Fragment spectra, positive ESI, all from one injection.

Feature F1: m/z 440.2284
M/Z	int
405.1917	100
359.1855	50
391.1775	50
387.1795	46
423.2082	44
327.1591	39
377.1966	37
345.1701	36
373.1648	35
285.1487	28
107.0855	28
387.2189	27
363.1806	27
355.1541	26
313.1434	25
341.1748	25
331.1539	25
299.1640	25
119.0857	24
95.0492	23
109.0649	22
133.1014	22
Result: Likely formula C22H30O8 ([M+NH4]+, ion C22H34NO8+). RT = 7.7 min.
Fragment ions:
405.1917: C22H29O7+ (loss of H2O + NH3)
387.1795: C22H27O6+ (loss of 2 H2O + NH3)
377.1966: C21H29O6+ (loss of CH5NO2)
373.1648: C21H25O6+ (loss of CH9NO2)
363.1806: C20H27O6+ (loss of C2H7NO2)
359.1855: C21H27O5+ (loss of CH7NO3)
355.1541: C21H23O5+ (loss of CH11NO3)
345.1701: C20H25O5+ (loss of C2H9NO3)
341.1748: C21H25O4+ (loss of CH9NO4)
331.1539: C19H23O5+ (loss of C3H11NO3)
327.1591: C20H23O4+ (loss of C2H11NO4)
313.1434: C19H21O4+ (loss of C3H13NO4)
299.1640: C19H23O3+ (loss of C3H11NO5)
133.1014: C10H13+
119.0857: C9H11+
109.0649: C7H9O+
107.0855: C8H11+
95.0492: C6H7O+

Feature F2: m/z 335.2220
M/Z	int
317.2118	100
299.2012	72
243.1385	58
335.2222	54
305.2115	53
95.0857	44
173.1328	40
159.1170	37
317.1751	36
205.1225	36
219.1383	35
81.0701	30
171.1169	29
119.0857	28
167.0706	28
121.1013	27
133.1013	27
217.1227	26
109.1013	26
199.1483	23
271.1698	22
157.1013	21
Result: The ion is C20H31O4+. RT = 7.9 min.
Fragment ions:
335.2222: C20H31O4+ (precursor)
317.2118: C20H29O3+ (loss of H2O)
305.2115: C19H29O3+ (loss of CH2O)
299.2012: C20H27O2+ (loss of 2 H2O)
271.1698: C18H23O2+ (loss of C2H8O2)
219.1383: C14H19O2+ (loss of C6H12O2)
217.1227: C14H17O2+ (loss of C6H14O2)
205.1225: C13H17O2+ (loss of C7H14O2)
199.1483: C15H19+ (loss of C5H12O4)
173.1328: C13H17+ (loss of C7H14O4)
171.1169: C13H15+ (loss of C7H16O4)
167.0706: C9H11O3+ (loss of C11H20O)
159.1170: C12H15+ (loss of C8H16O4)
157.1013: C12H13+ (loss of C8H18O4)
133.1013: C10H13+
121.1013: C9H13+
119.0857: C9H11+
109.1013: C8H13+
95.0857: C7H11+
81.0701: C6H9+

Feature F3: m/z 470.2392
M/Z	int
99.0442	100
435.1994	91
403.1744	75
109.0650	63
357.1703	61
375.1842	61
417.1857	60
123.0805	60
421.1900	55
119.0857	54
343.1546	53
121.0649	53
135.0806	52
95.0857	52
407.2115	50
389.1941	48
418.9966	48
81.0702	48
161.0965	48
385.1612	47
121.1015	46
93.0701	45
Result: Likely formula C23H32O9 ([M+NH4]+, ion C23H36NO9+). RT = 7.8 min.
Fragment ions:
403.1744: C22H27O7+ (loss of CH9NO2)
357.1703: C21H25O5+ (loss of C2H11NO4)
343.1546: C20H23O5+ (loss of C3H13NO4)
161.0965: C11H13O+
135.0806: C9H11O+
123.0805: C8H11O+
121.1015: C9H13+
121.0649: C8H9O+
119.0857: C9H11+
109.0650: C7H9O+
99.0442: C5H7O2+
95.0857: C7H11+
93.0701: C7H9+
81.0702: C6H9+

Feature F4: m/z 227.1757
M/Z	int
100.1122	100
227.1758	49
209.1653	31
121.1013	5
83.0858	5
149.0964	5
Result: The ion is C12H23N2O2+. RT = 7.8 min.
Fragment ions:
227.1758: C12H23N2O2+ (precursor)
209.1653: C12H21N2O+ (loss of H2O)
149.0964: C10H13O+ (loss of C2H10N2O)
121.1013: C9H13+ (loss of C3H10N2O2)
100.1122: C6H14N+ (loss of C6H9NO2)
83.0858: C6H11+ (loss of C6H12N2O2)

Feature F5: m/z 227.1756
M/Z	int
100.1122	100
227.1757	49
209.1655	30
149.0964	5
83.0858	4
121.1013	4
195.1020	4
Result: The ion is C12H23N2O2+. RT = 7.7 min.
Fragment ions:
227.1757: C12H23N2O2+ (precursor)
209.1655: C12H21N2O+ (loss of H2O)
149.0964: C10H13O+ (loss of C2H10N2O)
121.1013: C9H13+ (loss of C3H10N2O2)
100.1122: C6H14N+ (loss of C6H9NO2)
83.0858: C6H11+ (loss of C6H12N2O2)

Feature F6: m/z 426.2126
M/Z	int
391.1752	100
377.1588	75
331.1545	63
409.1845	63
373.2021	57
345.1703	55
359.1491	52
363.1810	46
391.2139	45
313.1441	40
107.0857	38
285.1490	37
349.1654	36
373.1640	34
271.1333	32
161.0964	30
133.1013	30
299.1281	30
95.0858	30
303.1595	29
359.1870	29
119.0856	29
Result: Likely formula C21H28O8 ([M+NH4]+, ion C21H32NO8+). RT = 7.8 min.
Fragment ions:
391.1752: C21H27O7+ (loss of H2O + NH3)
377.1588: C20H25O7+ (loss of CH7NO)
373.1640: C21H25O6+ (loss of 2 H2O + NH3)
363.1810: C20H27O6+ (loss of CH5NO2)
359.1491: C20H23O6+ (loss of CH9NO2)
349.1654: C19H25O6+ (loss of C2H7NO2)
345.1703: C20H25O5+ (loss of CH7NO3)
331.1545: C19H23O5+ (loss of C2H9NO3)
313.1441: C19H21O4+ (loss of C2H11NO4)
303.1595: C18H23O4+ (loss of C3H9NO4)
299.1281: C18H19O4+ (loss of C3H13NO4)
285.1490: C18H21O3+ (loss of C3H11NO5)
161.0964: C11H13O+
133.1013: C10H13+
119.0856: C9H11+
107.0857: C8H11+
95.0858: C7H11+

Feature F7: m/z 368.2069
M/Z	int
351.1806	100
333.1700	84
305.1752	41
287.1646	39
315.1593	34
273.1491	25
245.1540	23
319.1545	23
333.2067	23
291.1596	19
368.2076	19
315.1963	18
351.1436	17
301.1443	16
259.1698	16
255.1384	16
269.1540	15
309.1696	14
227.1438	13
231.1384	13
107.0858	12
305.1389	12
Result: Likely formula C19H26O6 ([M+NH4]+, ion C19H30NO6+). RT = 7.7 min.
Fragment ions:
368.2076: C19H30NO6+ (precursor)
351.1806: C19H27O6+ (loss of NH3)
333.1700: C19H25O5+ (loss of H2O + NH3)
319.1545: C18H23O5+ (loss of CH7NO)
315.1593: C19H23O4+ (loss of 2 H2O + NH3)
309.1696: C17H25O5+ (loss of C2H5NO)
305.1752: C18H25O4+ (loss of CH5NO2)
305.1389: C17H21O5+ (loss of C2H9NO)
301.1443: C18H21O4+ (loss of CH9NO2)
291.1596: C17H23O4+ (loss of C2H7NO2)
287.1646: C18H23O3+ (loss of CH7NO3)
273.1491: C17H21O3+ (loss of C2H9NO3)
269.1540: C18H21O2+ (loss of CH9NO4)
259.1698: C17H23O2+ (loss of C2H7NO4)
255.1384: C17H19O2+ (loss of C2H11NO4)
245.1540: C16H21O2+ (loss of C3H9NO4)
231.1384: C15H19O2+ (loss of C4H11NO4)
227.1438: C16H19O+ (loss of C3H11NO5)
107.0858: C8H11+

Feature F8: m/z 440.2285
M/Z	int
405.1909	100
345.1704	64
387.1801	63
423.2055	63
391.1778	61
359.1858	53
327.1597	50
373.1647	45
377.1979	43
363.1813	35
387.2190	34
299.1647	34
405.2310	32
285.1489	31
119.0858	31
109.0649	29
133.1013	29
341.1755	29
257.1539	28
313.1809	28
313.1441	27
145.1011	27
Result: Likely formula C22H30O8 ([M+NH4]+, ion C22H34NO8+). RT = 7.8 min.
Fragment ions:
405.1909: C22H29O7+ (loss of H2O + NH3)
387.1801: C22H27O6+ (loss of 2 H2O + NH3)
373.1647: C21H25O6+ (loss of CH9NO2)
363.1813: C20H27O6+ (loss of C2H7NO2)
359.1858: C21H27O5+ (loss of CH7NO3)
345.1704: C20H25O5+ (loss of C2H9NO3)
341.1755: C21H25O4+ (loss of CH9NO4)
327.1597: C20H23O4+ (loss of C2H11NO4)
313.1809: C20H25O3+ (loss of C2H9NO5)
313.1441: C19H21O4+ (loss of C3H13NO4)
299.1647: C19H23O3+ (loss of C3H11NO5)
257.1539: C17H21O2+ (loss of C5H13NO6)
145.1011: C11H13+
133.1013: C10H13+
119.0858: C9H11+
109.0649: C7H9O+

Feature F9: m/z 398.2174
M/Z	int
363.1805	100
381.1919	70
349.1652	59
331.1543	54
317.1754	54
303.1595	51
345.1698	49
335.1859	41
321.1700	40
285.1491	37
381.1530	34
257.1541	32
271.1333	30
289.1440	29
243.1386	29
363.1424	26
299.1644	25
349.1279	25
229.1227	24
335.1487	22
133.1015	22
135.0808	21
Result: Likely formula C20H28O7 ([M+NH4]+, ion C20H32NO7+). RT = 7.9 min.
Fragment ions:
381.1919: C20H29O7+ (loss of NH3)
363.1805: C20H27O6+ (loss of H2O + NH3)
349.1652: C19H25O6+ (loss of CH7NO)
345.1698: C20H25O5+ (loss of 2 H2O + NH3)
335.1859: C19H27O5+ (loss of CH5NO2)
335.1487: C18H23O6+ (loss of C2H9NO)
331.1543: C19H23O5+ (loss of CH9NO2)
321.1700: C18H25O5+ (loss of C2H7NO2)
317.1754: C19H25O4+ (loss of CH7NO3)
303.1595: C18H23O4+ (loss of C2H9NO3)
299.1644: C19H23O3+ (loss of CH9NO4)
289.1440: C17H21O4+ (loss of C3H11NO3)
285.1491: C18H21O3+ (loss of C2H11NO4)
271.1333: C17H19O3+ (loss of C3H13NO4)
257.1541: C17H21O2+ (loss of C3H11NO5)
135.0808: C9H11O+
133.1015: C10H13+

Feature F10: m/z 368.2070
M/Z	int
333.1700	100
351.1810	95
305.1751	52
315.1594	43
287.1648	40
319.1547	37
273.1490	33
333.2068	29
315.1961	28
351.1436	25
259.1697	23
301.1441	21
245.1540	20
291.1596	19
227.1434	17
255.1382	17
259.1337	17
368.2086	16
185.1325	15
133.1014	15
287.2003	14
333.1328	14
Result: Likely formula C19H26O6 ([M+NH4]+, ion C19H30NO6+). RT = 7.8 min.
Fragment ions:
368.2086: C19H30NO6+ (precursor)
351.1810: C19H27O6+ (loss of NH3)
333.1700: C19H25O5+ (loss of H2O + NH3)
319.1547: C18H23O5+ (loss of CH7NO)
315.1594: C19H23O4+ (loss of 2 H2O + NH3)
305.1751: C18H25O4+ (loss of CH5NO2)
301.1441: C18H21O4+ (loss of CH9NO2)
291.1596: C17H23O4+ (loss of C2H7NO2)
287.1648: C18H23O3+ (loss of CH7NO3)
273.1490: C17H21O3+ (loss of C2H9NO3)
259.1697: C17H23O2+ (loss of C2H7NO4)
259.1337: C16H19O3+ (loss of C3H11NO3)
255.1382: C17H19O2+ (loss of C2H11NO4)
245.1540: C16H21O2+ (loss of C3H9NO4)
227.1434: C16H19O+ (loss of C3H11NO5)
185.1325: C14H17+ (loss of C5H13NO6)
133.1014: C10H13+

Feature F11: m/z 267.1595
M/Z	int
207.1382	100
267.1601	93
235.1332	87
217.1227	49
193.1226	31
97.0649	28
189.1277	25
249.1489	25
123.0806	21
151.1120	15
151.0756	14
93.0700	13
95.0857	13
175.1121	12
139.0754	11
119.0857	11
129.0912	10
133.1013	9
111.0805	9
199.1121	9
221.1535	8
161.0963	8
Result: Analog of Methyl jasmonate (CCC=CCC1C(=O)CCC1CC(=O)OC); mass difference +42.0106, +C2H2O. (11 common, 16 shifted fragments) So [M+H]+ of C15H22O4. The formula is firmer than the structure. RT = 7.9 min.
Fragment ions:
267.1601: C15H23O4+ (precursor)
249.1489: C15H21O3+ (loss of H2O)
235.1332: C14H19O3+ (loss of CH4O)
217.1227: C14H17O2+ (loss of CH6O2)
207.1382: C13H19O2+ (loss of C2H4O2)
193.1226: C12H17O2+ (loss of C3H6O2)
189.1277: C13H17O+ (loss of C2H6O3)
175.1121: C12H15O+ (loss of C3H8O3)
161.0963: C11H13O+ (loss of C4H10O3)
151.1120: C10H15O+ (loss of C5H8O3)
151.0756: C9H11O2+ (loss of C6H12O2)
139.0754: C8H11O2+ (loss of C7H12O2)
133.1013: C10H13+ (loss of C5H10O4)
123.0806: C8H11O+ (loss of C7H12O3)
119.0857: C9H11+ (loss of C6H12O4)
111.0805: C7H11O+ (loss of C8H12O3)
97.0649: C6H9O+ (loss of C9H14O3)
95.0857: C7H11+ (loss of C8H12O4)
93.0700: C7H9+ (loss of C8H14O4)

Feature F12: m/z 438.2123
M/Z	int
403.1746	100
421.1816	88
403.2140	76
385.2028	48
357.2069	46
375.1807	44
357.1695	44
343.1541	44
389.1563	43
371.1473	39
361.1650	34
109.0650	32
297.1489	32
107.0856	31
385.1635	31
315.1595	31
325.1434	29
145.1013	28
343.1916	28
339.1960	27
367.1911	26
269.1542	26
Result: Likely formula C22H28O8 ([M+NH4]+, ion C22H32NO8+). RT = 7.8 min.
Fragment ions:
403.1746: C22H27O7+ (loss of H2O + NH3)
375.1807: C21H27O6+ (loss of CH5NO2)
361.1650: C20H25O6+ (loss of C2H7NO2)
357.1695: C21H25O5+ (loss of CH7NO3)
343.1916: C21H27O4+ (loss of CH5NO4)
343.1541: C20H23O5+ (loss of C2H9NO3)
325.1434: C20H21O4+ (loss of C2H11NO4)
315.1595: C19H23O4+ (loss of C3H9NO4)
297.1489: C19H21O3+ (loss of C3H11NO5)
269.1542: C18H21O2+ (loss of C4H11NO6)
145.1013: C11H13+
109.0650: C7H9O+
107.0856: C8H11+

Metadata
Source given for the study: environmental samples
Acquired on: Q Exactive
Study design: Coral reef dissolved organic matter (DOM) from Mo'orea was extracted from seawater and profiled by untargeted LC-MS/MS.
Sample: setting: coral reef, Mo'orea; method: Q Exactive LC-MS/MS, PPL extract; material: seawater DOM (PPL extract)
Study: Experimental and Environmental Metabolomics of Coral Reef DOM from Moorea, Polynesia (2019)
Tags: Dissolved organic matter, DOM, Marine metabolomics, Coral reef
